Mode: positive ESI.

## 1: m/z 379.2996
MZ=95.085|INT=0.106 C7H11+
MZ=107.086|INT=0.105 C8H11+
MZ=109.101|INT=0.266 C8H13+
MZ=157.101|INT=0.113 C12H13+
MZ=159.117|INT=0.214 C12H15+
MZ=171.117|INT=0.203 C13H15+
MZ=225.164|INT=0.200 C17H21+
MZ=253.195|INT=0.227 C19H25+
MZ=361.289|INT=0.199 C27H37+ (H2O lost)
MZ=379.301|INT=1.000 C27H39O+ (precursor)
Result: Composition C27H39O+; not identified further. Likely class: Steroids and steroid derivatives. Estimated probability 1.00. Elutes at 240 s.

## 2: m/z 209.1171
MZ=84.960|INT=0.298
MZ=135.081|INT=0.518 C9H11O+ (C3H6O2 lost)
MZ=149.059|INT=0.137
MZ=149.096|INT=1.000 C10H13O+ (C2H4O2 lost)
MZ=150.101|INT=0.080
MZ=163.112|INT=0.611 C11H15O+ (CH2O2 lost)
MZ=165.127|INT=0.107 C11H17O+ (CO2 lost)
MZ=181.086|INT=0.843 C10H13O3+ (C2H4 lost)
MZ=191.107|INT=0.087 C12H15O2+ (H2O lost)
MZ=209.116|INT=0.607 C12H17O3+ (precursor)
Result: Composition C12H17O3+; not identified further. Estimated probability 0.99. Elutes at 227 s.

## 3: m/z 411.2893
MZ=81.070|INT=0.182 C6H9+
MZ=95.085|INT=0.186 C7H11+
MZ=105.070|INT=0.147 C8H9+
MZ=145.101|INT=0.168 C11H13+
MZ=157.101|INT=0.330 C12H13+
MZ=159.117|INT=0.221 C12H15+
MZ=197.133|INT=0.144 C15H17+
MZ=211.148|INT=0.156 C16H19+
MZ=393.278|INT=0.203 C27H37O2+ (H2O lost)
MZ=411.289|INT=1.000 C27H39O3+ (precursor)
Result: Composition C27H39O3+; not identified further. Estimated probability 1.00. Elutes at 247 s.

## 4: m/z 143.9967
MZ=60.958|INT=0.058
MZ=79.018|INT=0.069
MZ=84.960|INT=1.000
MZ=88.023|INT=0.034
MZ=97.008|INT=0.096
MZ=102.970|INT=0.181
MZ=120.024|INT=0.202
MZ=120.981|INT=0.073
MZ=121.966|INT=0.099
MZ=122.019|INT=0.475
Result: Not annotated. Elutes at 222 s.

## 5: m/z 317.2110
MZ=81.070|INT=0.095 C6H9+
MZ=93.070|INT=0.070 C7H9+
MZ=95.085|INT=0.075 C7H11+
MZ=101.073|INT=0.067
MZ=107.086|INT=0.075 C8H11+
MZ=159.117|INT=0.083 C12H15+
MZ=191.077|INT=0.072
MZ=299.200|INT=0.253 C20H27O2+ (H2O lost)
MZ=317.212|INT=1.000 C20H29O3+ (precursor)
Result: Composition C20H29O3+; not identified further. Estimated probability 0.99. Elutes at 262 s.

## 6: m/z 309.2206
MZ=81.070|INT=0.055 C6H9+
MZ=145.102|INT=0.054 C11H13+
MZ=185.132|INT=0.120 C14H17+
MZ=197.133|INT=0.082 C15H17+
MZ=235.149|INT=0.094
MZ=251.180|INT=0.173 C19H23+ (C3H6O lost)
MZ=253.195|INT=0.124 C19H25+ (C3H4O lost)
MZ=281.226|INT=0.186 C21H29+ (CO lost)
MZ=291.210|INT=0.307 C22H27+ (H2O lost)
MZ=309.221|INT=1.000 C22H29O+ (precursor)
Result: Composition C22H29O+; not identified further. Estimated probability 0.97. Elutes at 241 s.

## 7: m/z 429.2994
MZ=95.085|INT=0.104 C7H11+
MZ=105.070|INT=0.080 C8H9+
MZ=107.086|INT=0.113 C8H11+
MZ=113.096|INT=0.092 C7H13O+
MZ=133.101|INT=0.093 C10H13+
MZ=145.101|INT=0.081 C11H13+
MZ=159.117|INT=0.092 C12H15+
MZ=253.195|INT=0.109 C19H25+
MZ=411.289|INT=0.557 C27H39O3+ (H2O lost)
MZ=429.301|INT=1.000 C27H41O4+ (precursor)
Result: Composition C27H41O4+; not identified further. Estimated probability 1.00. Elutes at 245 s.

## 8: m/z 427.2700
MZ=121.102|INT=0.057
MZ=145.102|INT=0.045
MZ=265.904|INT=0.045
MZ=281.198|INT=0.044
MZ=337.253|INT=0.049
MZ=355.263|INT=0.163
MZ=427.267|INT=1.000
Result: No confident match or formula. Elutes at 259 s.

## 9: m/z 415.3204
MZ=81.070|INT=0.116 C6H9+
MZ=95.086|INT=0.101 C7H11+
MZ=107.085|INT=0.138 C8H11+
MZ=109.101|INT=0.184 C8H13+
MZ=145.101|INT=0.145 C11H13+
MZ=159.117|INT=0.127 C12H15+
MZ=253.195|INT=0.172 C19H25+
MZ=379.301|INT=0.183 C27H39O+ (2 H2O lost)
MZ=397.310|INT=0.360 C27H41O2+ (H2O lost)
MZ=415.321|INT=1.000 C27H43O3+ (precursor)
Result: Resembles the [M+H]+ spectrum of 7-Oxocholesterol (CC(C)CCCC(C)C1CCC2C3C(=O)C=C4CC(O)CCC4(C)C3CCC12C, m/z 401.3414); the precursor differs by +O -H2. Likely C27H42O3, observed as [M+H]+. The scaffold is a hypothesis. Elutes at 240 s.

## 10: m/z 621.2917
MZ=140.070|INT=0.500 C7H10NO2+
MZ=148.076|INT=0.554 C9H10NO+
MZ=164.070|INT=0.622 C9H10NO2+
MZ=166.086|INT=0.815 C9H12NO2+
MZ=297.122|INT=0.468
MZ=311.139|INT=1.000 C18H19N2O3+
MZ=313.154|INT=0.878 C18H21N2O3+
MZ=337.119|INT=0.512 C19H17N2O4+
MZ=339.134|INT=0.713 C19H19N2O4+
MZ=436.219|INT=0.383 C22H32N2O7+•
Result: Likely formula C33H40N4O8 ([M+H]+, ion C33H41N4O8+). Estimated probability 0.96. Elutes at 223 s.

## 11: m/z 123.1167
MZ=57.070|INT=0.068 C4H9+ (C5H6 lost)
MZ=67.055|INT=0.158 C5H7+ (C4H8 lost)
MZ=79.018|INT=0.122
MZ=79.054|INT=0.064 C6H7+ (C3H8 lost)
MZ=81.070|INT=1.000 C6H9+ (C3H6 lost)
MZ=82.073|INT=0.040
MZ=88.023|INT=0.059
MZ=95.049|INT=0.067
MZ=95.085|INT=0.146 C7H11+ (C2H4 lost)
MZ=123.117|INT=0.592 C9H15+ (precursor)
Result: Composition C9H15+; not identified further. Estimated probability 1.00. Elutes at 248 s.

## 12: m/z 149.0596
MZ=79.054|INT=0.028 C6H7+ (C3H2O2 lost)
MZ=81.070|INT=0.058
MZ=93.070|INT=0.123 C7H9+ (C2O2 lost)
MZ=103.054|INT=0.065 C8H7+ (CH2O2 lost)
MZ=107.049|INT=0.151 C7H7O+ (C2H2O lost)
MZ=107.086|INT=0.086
MZ=121.065|INT=0.066 C8H9O+ (CO lost)
MZ=121.101|INT=0.069
MZ=131.050|INT=0.022 C9H7O+ (H2O lost)
MZ=149.060|INT=1.000 C9H9O2+ (precursor)
Result: Composition C9H9O2+; not identified further. Estimated probability 1.00. Elutes at 255 s.

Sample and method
Organism: Rattus norvegicus
Acquired on: Q Exactive
Setting: site MI
Method: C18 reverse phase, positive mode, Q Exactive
Material: cecum
Extract: 50% MeOH
Project: CMI - SEED - Cecum Metabolomics
Accession: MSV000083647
